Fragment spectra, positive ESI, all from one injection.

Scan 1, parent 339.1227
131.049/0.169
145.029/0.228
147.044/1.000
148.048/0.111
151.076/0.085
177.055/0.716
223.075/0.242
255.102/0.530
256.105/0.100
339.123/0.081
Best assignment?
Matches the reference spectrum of Demethoxycurcumin. Formula C20H18O5, ion [M+H]+, structure c1cc(O)c(OC)cc1C=CC(=O)CC(=O)C=Cc1ccc(O)cc1. Eluted at 4.6 min.
Peak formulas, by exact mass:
  339.123 C20H19O5+ (precursor)
  255.102 C16H15O3+ loss of C4H4O2
  223.075 C15H11O2+
  177.055 C10H9O3+ feruloyl acylium
  151.076 C9H11O2+
  147.044 C9H7O2+ coumaroyl acylium
  145.029 C9H5O2+
  131.049 C9H7O+

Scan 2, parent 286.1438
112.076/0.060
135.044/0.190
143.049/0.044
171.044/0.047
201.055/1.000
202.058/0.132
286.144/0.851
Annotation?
Level 2: Piperine | C17H19NO3 | [M+H]+ | O=C(C=CC=Cc1ccc2c(c1)OCO2)N1CCCCC1. Eluted at 4.6 min.
Peak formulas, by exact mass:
  286.144 C17H20NO3+ (precursor)
  201.055 C12H9O3+ loss of C5H11N
  171.044 C11H7O2+
  143.049 C10H7O+
  135.044 C8H7O2+
  112.076 C6H10NO+

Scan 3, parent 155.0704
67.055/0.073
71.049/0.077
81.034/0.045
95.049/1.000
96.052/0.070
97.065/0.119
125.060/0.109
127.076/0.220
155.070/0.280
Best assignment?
Composition C8H11O3+; not identified further. Eluted at 4.6 min.
Peak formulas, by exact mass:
  155.070 C8H11O3+ (precursor)
  127.076 C7H11O2+ loss of CO
  125.060 C7H9O2+ loss of CH2O
  97.065 C6H9O+ loss of C2H2O2
  95.049 C6H7O+ loss of C2H4O2
  81.034 C5H5O+ loss of C3H6O2
  71.049 C4H7O+ loss of C4H4O2
  67.055 C5H7+ loss of C3H4O3

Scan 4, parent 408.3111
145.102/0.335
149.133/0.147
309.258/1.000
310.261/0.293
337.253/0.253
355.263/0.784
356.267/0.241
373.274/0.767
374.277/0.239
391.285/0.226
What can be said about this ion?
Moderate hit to 12-Ketolithocholic acid, CC(CCC(=O)O)C1CCC2C3CCC4CC(O)CCC4(C)C3CC(=O)C12C; C24H38O4 as [M+NH4]+. The formula is firmer than the structure. Eluted at 4.7 min.
Peak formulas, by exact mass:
  391.285 C24H39O4+ loss of NH3
  373.274 C24H37O3+ loss of H2O + NH3
  355.263 C24H35O2+ loss of 2 H2O + NH3
  337.253 C24H33O+ loss of H9NO3
  309.258 C23H33+ loss of CH9NO4
  149.133 C11H17+
  145.102 C11H13+

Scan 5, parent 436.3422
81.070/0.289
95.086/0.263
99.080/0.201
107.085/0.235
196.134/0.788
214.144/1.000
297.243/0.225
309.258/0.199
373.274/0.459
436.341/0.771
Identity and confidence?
Composition C26H46NO4+; not identified further. Eluted at 4.7 min.
Peak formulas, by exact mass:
  436.341 C26H46NO4+ (precursor)
  373.274 C24H37O3+ loss of C2H9NO
  309.258 C23H33+
  297.243 C18H33O3+
  214.144 C11H20NO3+
  196.134 C11H18NO2+
  107.085 C8H11+
  99.080 C6H11O+
  95.086 C7H11+
  81.070 C6H9+

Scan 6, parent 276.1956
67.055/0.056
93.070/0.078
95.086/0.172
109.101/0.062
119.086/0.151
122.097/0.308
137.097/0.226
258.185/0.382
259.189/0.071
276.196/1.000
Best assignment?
Composition C17H26NO2+; not identified further. Eluted at 4.7 min.
Peak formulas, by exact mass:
  276.196 C17H26NO2+ (precursor)
  258.185 C17H24NO+ loss of H2O
  137.097 C9H13O+
  122.097 C8H12N+
  119.086 C9H11+
  109.101 C8H13+
  95.086 C7H11+
  93.070 C7H9+
  67.055 C5H7+

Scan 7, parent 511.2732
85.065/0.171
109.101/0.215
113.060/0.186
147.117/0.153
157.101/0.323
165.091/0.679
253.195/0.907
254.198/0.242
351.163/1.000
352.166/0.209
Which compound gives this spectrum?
C27H43O7S+; most likely C27H42O7S as [M+H]+. No structure assigned. Eluted at 4.7 min.
Peak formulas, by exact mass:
  351.163 C19H27O4S+
  253.195 C19H25+
  165.091 C10H13O2+
  157.101 C12H13+
  147.117 C11H15+
  113.060 C6H9O2+
  109.101 C8H13+
  85.065 C5H9O+

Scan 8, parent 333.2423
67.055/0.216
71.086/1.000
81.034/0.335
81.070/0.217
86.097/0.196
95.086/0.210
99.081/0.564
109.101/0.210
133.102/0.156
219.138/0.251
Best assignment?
Precursor ion composition C21H33O3+; no structure assigned. Eluted at 4.7 min.
Peak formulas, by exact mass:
  219.138 C14H19O2+
  133.102 C10H13+
  109.101 C8H13+
  99.081 C6H11O+
  95.086 C7H11+
  81.070 C6H9+
  81.034 C5H5O+
  71.086 C5H11+
  67.055 C5H7+

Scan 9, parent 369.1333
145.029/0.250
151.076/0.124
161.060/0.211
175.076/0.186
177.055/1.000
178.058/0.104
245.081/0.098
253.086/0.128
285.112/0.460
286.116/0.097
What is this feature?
Level 2: curcumin | C21H20O6 | [M+H]+ | COc1cc(C=CC(=O)CC(=O)C=Cc2ccc(O)c(OC)c2)ccc1O Ambiguous: COc1cc(C=CC(=O)C=C(O)C=Cc2ccc(O)c(OC)c2)ccc1O fits too. Eluted at 4.7 min.
Peak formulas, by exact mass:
  285.112 C17H17O4+ loss of C4H4O2
  253.086 C16H13O3+
  245.081 C14H13O4+
  177.055 C10H9O3+
  175.076 C11H11O2+
  161.060 C10H9O2+
  151.076 C9H11O2+
  145.029 C9H5O2+

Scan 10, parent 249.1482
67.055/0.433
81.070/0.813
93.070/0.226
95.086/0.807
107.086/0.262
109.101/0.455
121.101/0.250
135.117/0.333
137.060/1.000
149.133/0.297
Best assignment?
Composition C15H21O3+; not identified further. Eluted at 4.7 min.
Peak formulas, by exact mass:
  149.133 C11H17+
  137.060 C8H9O2+
  135.117 C10H15+
  121.101 C9H13+
  109.101 C8H13+
  107.086 C8H11+
  95.086 C7H11+
  93.070 C7H9+
  81.070 C6H9+
  67.055 C5H7+

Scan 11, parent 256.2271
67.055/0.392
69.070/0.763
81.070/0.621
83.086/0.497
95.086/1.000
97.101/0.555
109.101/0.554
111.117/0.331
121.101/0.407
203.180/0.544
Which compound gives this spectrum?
Composition C15H30NO2+; not identified further. Eluted at 4.8 min.
Peak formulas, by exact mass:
  203.180 C15H23+ loss of 2 H2O + NH3
  121.101 C9H13+
  111.117 C8H15+
  109.101 C8H13+
  97.101 C7H13+
  95.086 C7H11+
  83.086 C6H11+
  81.070 C6H9+
  69.070 C5H9+
  67.055 C5H7+

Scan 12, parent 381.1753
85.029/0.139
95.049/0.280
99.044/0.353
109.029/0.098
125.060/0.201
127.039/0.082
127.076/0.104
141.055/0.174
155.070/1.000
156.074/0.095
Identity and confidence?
Composition C16H29O10+; not identified further. Eluted at 4.8 min.
Peak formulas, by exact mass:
  155.070 C8H11O3+
  141.055 C7H9O3+
  127.076 C7H11O2+
  127.039 C6H7O3+
  125.060 C7H9O2+
  109.029 C6H5O2+
  99.044 C5H7O2+
  95.049 C6H7O+
  85.029 C4H5O2+
Possible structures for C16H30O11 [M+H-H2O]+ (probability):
  0.30 COCC1OC(OC2C(COC)OC(O)C(OC)C2O)C(OC)C(O)C1O
  0.12 COCC1OC(OC2C(COC)OC(O)C(O)C2OC)C(O)C(OC)C1O
  0.58 none of these

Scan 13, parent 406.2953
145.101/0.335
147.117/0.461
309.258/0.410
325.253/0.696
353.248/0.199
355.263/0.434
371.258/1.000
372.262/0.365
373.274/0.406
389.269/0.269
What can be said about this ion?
Composition C24H40NO4+; not identified further. Eluted at 4.8 min.
Peak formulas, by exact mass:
  389.269 C24H37O4+ loss of NH3
  371.258 C24H35O3+ loss of H2O + NH3
  353.248 C24H33O2+ loss of 2 H2O + NH3
  325.253 C23H33O+ loss of CH7NO3
  309.258 C23H33+ loss of CH7NO4
  147.117 C11H15+
  145.101 C11H13+

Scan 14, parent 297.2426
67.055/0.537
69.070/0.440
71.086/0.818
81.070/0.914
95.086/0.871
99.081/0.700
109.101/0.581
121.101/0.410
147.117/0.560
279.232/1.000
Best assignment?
Composition C18H33O3+; not identified further. Eluted at 4.8 min.
Peak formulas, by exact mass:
  279.232 C18H31O2+ loss of H2O
  147.117 C11H15+
  121.101 C9H13+
  109.101 C8H13+
  99.081 C6H11O+
  95.086 C7H11+
  81.070 C6H9+
  71.086 C5H11+
  69.070 C5H9+
  67.055 C5H7+

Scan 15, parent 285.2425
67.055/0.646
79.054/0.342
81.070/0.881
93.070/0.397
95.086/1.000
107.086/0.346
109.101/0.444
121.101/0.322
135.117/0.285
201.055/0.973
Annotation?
Composition C17H33O3+; not identified further. Eluted at 4.8 min.
Peak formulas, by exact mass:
  135.117 C10H15+
  121.101 C9H13+
  109.101 C8H13+
  107.086 C8H11+
  95.086 C7H11+
  93.070 C7H9+
  81.070 C6H9+
  79.054 C6H7+
  67.055 C5H7+

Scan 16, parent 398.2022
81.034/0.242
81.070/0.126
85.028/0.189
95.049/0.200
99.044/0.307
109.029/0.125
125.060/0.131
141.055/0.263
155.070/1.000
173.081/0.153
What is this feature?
Composition C16H32NO10+; not identified further. This ion alone may not settle the call. Eluted at 4.8 min.
Peak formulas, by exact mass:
  173.081 C8H13O4+
  155.070 C8H11O3+
  141.055 C7H9O3+
  125.060 C7H9O2+
  109.029 C6H5O2+
  99.044 C5H7O2+
  95.049 C6H7O+
  85.028 C4H5O2+
  81.070 C6H9+
  81.034 C5H5O+

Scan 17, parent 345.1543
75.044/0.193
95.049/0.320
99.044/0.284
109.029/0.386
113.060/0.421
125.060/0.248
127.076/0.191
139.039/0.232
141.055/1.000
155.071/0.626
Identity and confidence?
Composition C16H25O8+; not identified further. Eluted at 4.8 min.
Peak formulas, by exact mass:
  155.071 C8H11O3+
  141.055 C7H9O3+
  139.039 C7H7O3+
  127.076 C7H11O2+
  125.060 C7H9O2+
  113.060 C6H9O2+
  109.029 C6H5O2+
  99.044 C5H7O2+
  95.049 C6H7O+
  75.044 C3H7O2+

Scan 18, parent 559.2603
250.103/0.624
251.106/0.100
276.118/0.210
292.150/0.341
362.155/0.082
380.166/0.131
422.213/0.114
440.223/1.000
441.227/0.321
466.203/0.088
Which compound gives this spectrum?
C33H36FN2O5+; most likely C33H35FN2O5 as [M+H]+. No structure assigned. Class: Pyrroles. Eluted at 4.8 min.
Peak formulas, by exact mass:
  292.150 C20H19FN+
  276.118 C19H15FN+
  250.103 C17H13FN+

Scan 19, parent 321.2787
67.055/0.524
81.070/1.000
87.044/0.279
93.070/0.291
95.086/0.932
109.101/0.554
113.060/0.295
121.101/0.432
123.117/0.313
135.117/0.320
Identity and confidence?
Composition C21H37O2+; not identified further. Eluted at 4.8 min.
Peak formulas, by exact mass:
  135.117 C10H15+
  123.117 C9H15+
  121.101 C9H13+
  113.060 C6H9O2+
  109.101 C8H13+
  95.086 C7H11+
  93.070 C7H9+
  87.044 C4H7O2+
  81.070 C6H9+
  67.055 C5H7+

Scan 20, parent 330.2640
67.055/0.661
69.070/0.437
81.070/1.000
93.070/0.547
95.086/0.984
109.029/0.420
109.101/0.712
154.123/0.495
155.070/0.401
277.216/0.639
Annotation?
Composition C18H36NO4+; not identified further. Eluted at 4.9 min.
Peak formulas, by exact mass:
  277.216 C18H29O2+ loss of 2 H2O + NH3
  155.070 C8H11O3+
  154.123 C9H16NO+
  109.101 C8H13+
  109.029 C6H5O2+
  95.086 C7H11+
  93.070 C7H9+
  81.070 C6H9+
  69.070 C5H9+
  67.055 C5H7+

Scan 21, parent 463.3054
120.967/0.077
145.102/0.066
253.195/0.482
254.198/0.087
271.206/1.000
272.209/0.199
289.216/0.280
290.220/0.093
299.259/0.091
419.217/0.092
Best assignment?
C27H43O6+; most likely C27H42O6 as [M+H]+. No structure assigned. Eluted at 4.9 min.
Peak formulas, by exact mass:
  299.259 C18H35O3+
  289.216 C19H29O2+
  271.206 C19H27O+
  253.195 C19H25+
  145.102 C11H13+

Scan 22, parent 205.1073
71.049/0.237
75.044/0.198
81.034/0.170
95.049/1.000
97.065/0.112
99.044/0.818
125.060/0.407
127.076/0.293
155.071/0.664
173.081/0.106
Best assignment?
Composition C9H17O5+; not identified further. Eluted at 4.9 min.
Peak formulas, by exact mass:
  173.081 C8H13O4+ loss of CH4O
  155.071 C8H11O3+ loss of CH6O2
  127.076 C7H11O2+ loss of C2H6O3
  125.060 C7H9O2+ loss of C2H8O3
  99.044 C5H7O2+
  97.065 C6H9O+
  95.049 C6H7O+
  81.034 C5H5O+
  75.044 C3H7O2+
  71.049 C4H7O+

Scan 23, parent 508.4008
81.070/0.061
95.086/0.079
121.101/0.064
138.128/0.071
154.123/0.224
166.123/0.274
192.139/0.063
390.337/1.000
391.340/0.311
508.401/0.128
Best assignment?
Composition C30H54NO5+; not identified further. Eluted at 4.9 min.
Peak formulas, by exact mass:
  508.401 C30H54NO5+ (precursor)
  390.337 C25H44NO2+
  192.139 C12H18NO+
  166.123 C10H16NO+
  154.123 C9H16NO+
  138.128 C9H16N+
  121.101 C9H13+
  95.086 C7H11+
  81.070 C6H9+

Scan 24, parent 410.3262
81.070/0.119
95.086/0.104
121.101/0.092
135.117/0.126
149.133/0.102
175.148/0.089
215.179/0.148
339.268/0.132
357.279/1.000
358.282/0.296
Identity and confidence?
Composition C24H44NO4+; not identified further. Eluted at 4.9 min.
Peak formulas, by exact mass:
  357.279 C24H37O2+ loss of 2 H2O + NH3
  339.268 C24H35O+ loss of H9NO3
  215.179 C16H23+
  175.148 C13H19+
  149.133 C11H17+
  135.117 C10H15+
  121.101 C9H13+
  95.086 C7H11+
  81.070 C6H9+

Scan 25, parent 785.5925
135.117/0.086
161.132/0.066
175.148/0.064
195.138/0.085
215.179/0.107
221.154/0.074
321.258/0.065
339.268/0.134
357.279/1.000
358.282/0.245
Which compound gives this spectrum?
Composition C48H81O8+; not identified further. Class: Steroids and steroid derivatives. Eluted at 4.9 min.
Peak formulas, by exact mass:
  357.279 C24H37O2+
  339.268 C24H35O+
  321.258 C24H33+
  221.154 C14H21O2+
  215.179 C16H23+
  195.138 C12H19O2+
  175.148 C13H19+
  161.132 C12H17+
  135.117 C10H15+
Possible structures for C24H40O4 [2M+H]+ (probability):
  0.30 Deoxycholic acid, CC(CCC(=O)O)C1CCC2C3CCC4CC(O)CCC4(C)C3CC(O)C12C
  0.13 ChenoDeoxyCholic acid, CC(CCC(=O)O)C1CCC2C3C(O)CC4CC(O)CCC4(C)C3CCC12C
  0.05 Hyodeoxycholic acid, CC(CCC(=O)O)C1CCC2C3CC(O)C4CC(O)CCC4(C)C3CCC12C
  0.04 CC(CCC(=O)O)C1CCC2C3CCC4CC(O)CCC4(C)C3C(O)CC12C
  0.03 1beta,3alpha-Dihydroxy-5beta-cholan-24-oic Acid, CC(CCC(=O)O)C1CCC2C3CCC4CC(O)CC(O)C4(C)C3CCC12C
  0.45 none of these

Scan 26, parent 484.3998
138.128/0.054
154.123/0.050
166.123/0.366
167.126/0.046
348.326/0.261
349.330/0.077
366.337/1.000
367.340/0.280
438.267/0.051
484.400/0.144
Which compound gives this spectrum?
Composition C28H54NO5+; not identified further. Eluted at 5.0 min.
Peak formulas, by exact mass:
  484.400 C28H54NO5+ (precursor)
  366.337 C23H44NO2+
  348.326 C23H42NO+
  166.123 C10H16NO+
  154.123 C9H16NO+
  138.128 C9H16N+

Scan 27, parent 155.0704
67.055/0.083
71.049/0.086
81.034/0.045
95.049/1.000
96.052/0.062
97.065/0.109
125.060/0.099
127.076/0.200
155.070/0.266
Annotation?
Composition C8H11O3+; not identified further. Eluted at 5.0 min.
Peak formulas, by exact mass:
  155.070 C8H11O3+ (precursor)
  127.076 C7H11O2+ loss of CO
  125.060 C7H9O2+ loss of CH2O
  97.065 C6H9O+ loss of C2H2O2
  95.049 C6H7O+ loss of C2H4O2
  81.034 C5H5O+ loss of C3H6O2
  71.049 C4H7O+ loss of C4H4O2
  67.055 C5H7+ loss of C3H4O3

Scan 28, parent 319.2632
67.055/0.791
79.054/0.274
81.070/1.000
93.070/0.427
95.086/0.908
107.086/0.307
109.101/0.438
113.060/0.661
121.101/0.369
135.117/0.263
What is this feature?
Composition C21H35O2+; not identified further. Eluted at 5.0 min.
Peak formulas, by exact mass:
  135.117 C10H15+
  121.101 C9H13+
  113.060 C6H9O2+
  109.101 C8H13+
  107.086 C8H11+
  95.086 C7H11+
  93.070 C7H9+
  81.070 C6H9+
  79.054 C6H7+
  67.055 C5H7+

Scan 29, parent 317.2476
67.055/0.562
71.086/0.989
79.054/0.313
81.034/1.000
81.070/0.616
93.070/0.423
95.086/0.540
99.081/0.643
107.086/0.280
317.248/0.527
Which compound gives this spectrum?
Composition C21H33O2+; not identified further. Eluted at 5.1 min.
Peak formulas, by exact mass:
  317.248 C21H33O2+ (precursor)
  107.086 C8H11+
  99.081 C6H11O+
  95.086 C7H11+
  93.070 C7H9+
  81.070 C6H9+
  81.034 C5H5O+
  79.054 C6H7+
  71.086 C5H11+
  67.055 C5H7+

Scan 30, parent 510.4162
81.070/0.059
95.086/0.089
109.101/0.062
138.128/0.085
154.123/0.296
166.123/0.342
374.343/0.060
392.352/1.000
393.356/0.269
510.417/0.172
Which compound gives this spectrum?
Composition C30H56NO5+; not identified further. Eluted at 5.1 min.
Peak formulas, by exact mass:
  510.417 C30H56NO5+ (precursor)
  392.352 C25H46NO2+
  374.343 C25H44NO+
  166.123 C10H16NO+
  154.123 C9H16NO+
  138.128 C9H16N+
  109.101 C8H13+
  95.086 C7H11+
  81.070 C6H9+

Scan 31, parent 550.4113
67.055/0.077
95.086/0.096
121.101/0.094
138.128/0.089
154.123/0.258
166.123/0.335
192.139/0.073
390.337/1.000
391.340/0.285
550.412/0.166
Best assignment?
Composition C32H56NO6+; not identified further. Eluted at 5.1 min.
Peak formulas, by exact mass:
  550.412 C32H56NO6+ (precursor)
  390.337 C25H44NO2+
  192.139 C12H18NO+
  166.123 C10H16NO+
  154.123 C9H16NO+
  138.128 C9H16N+
  121.101 C9H13+
  95.086 C7H11+
  67.055 C5H7+

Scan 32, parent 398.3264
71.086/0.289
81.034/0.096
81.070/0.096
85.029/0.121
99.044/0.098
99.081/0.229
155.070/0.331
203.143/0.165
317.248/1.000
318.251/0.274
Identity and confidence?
Composition C23H44NO4+; not identified further. Eluted at 5.1 min.
Peak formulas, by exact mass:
  317.248 C21H33O2+ loss of C2H11NO2
  203.143 C14H19O+
  155.070 C8H11O3+
  99.081 C6H11O+
  99.044 C5H7O2+
  85.029 C4H5O2+
  81.070 C6H9+
  81.034 C5H5O+
  71.086 C5H11+

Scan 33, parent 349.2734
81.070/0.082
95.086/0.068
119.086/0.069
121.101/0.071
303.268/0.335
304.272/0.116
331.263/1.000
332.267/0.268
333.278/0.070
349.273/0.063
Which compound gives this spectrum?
Composition C22H37O3+; not identified further. Eluted at 5.1 min.
Peak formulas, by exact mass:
  349.273 C22H37O3+ (precursor)
  331.263 C22H35O2+ loss of H2O
  303.268 C21H35O+ loss of CH2O2
  121.101 C9H13+
  119.086 C9H11+
  95.086 C7H11+
  81.070 C6H9+

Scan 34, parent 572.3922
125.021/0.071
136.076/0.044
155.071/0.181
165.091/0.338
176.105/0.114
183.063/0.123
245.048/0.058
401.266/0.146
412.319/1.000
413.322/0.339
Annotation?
Composition C32H55NNaO6+; not identified further. This ion alone may not settle the call. Eluted at 5.1 min.
Peak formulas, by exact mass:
  412.319 C25H43NNaO2+
  401.266 C23H38NaO4+
  183.063 C7H12NaO4+
  176.105 C9H15NNaO+
  165.091 C10H13O2+
  155.071 C8H11O3+
  136.076 C8H10NO+
  125.021 C4H6NaO3+

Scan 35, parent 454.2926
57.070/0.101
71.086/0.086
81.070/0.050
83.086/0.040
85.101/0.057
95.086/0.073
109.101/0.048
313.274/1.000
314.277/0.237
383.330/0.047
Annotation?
Level 3: LPE 16:0 | C21H44NO7P | [M+H]+. The spectrum gives chain length, not branching or attachment site. Eluted at 5.1 min.
Peak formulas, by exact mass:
  313.274 C19H37O3+
  109.101 C8H13+
  95.086 C7H11+
  85.101 C6H13+
  83.086 C6H11+
  81.070 C6H9+
  71.086 C5H11+
  57.070 C4H9+

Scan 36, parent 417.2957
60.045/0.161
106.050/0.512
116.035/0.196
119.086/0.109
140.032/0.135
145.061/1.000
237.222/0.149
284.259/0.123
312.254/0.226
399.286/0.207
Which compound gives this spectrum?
C21H41N2O6+; most likely C21H40N2O6 as [M+H]+. No structure assigned. Eluted at 5.2 min.
Peak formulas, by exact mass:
  399.286 C21H39N2O5+ loss of H2O
  312.254 C18H34NO3+
  284.259 C17H34NO2+
  237.222 C16H29O+
  145.061 C5H9N2O3+
  119.086 C9H11+
  116.035 C4H6NO3+
  106.050 C3H8NO3+
  60.045 C2H6NO+
Possible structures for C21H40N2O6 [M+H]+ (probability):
  0.15 CCCCCCCCCCCCCC(O)CC(=O)NCC(=O)NC(CO)C(=O)O (in silico)
  0.06 CC(C)CCCCCCCCCCC(O)CC(=O)NCC(=O)NC(CO)C(=O)O (in silico)
  0.79 none of these

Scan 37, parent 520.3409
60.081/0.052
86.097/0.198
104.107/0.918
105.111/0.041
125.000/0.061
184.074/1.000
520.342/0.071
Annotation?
Fragments are those of a lysophosphatidylcholine. Mass fits LPC 18:2, C26H50NO7P, as [M+H]+. Double-bond position and branching are not determined. Eluted at 5.2 min.
Peak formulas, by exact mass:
  520.342 C26H51NO7P+ (precursor)
  184.074 C5H15NO4P+
  125.000 C2H6O4P+
  104.107 C5H14NO+
  86.097 C5H12N+
  60.081 C3H10N+

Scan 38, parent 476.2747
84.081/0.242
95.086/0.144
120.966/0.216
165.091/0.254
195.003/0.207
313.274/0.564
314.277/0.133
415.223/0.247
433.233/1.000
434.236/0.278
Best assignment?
Level 3: C21H44NO7P | [M+Na]+ | LPE 16:0 or isomer. Eluted at 5.2 min.
Peak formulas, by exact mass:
  433.233 C19H39NaO7P+ loss of C2H5N
  415.223 C19H37NaO6P+ loss of C2H7NO
  313.274 C19H37O3+
  195.003 C3H9NaO6P+
  95.086 C7H11+

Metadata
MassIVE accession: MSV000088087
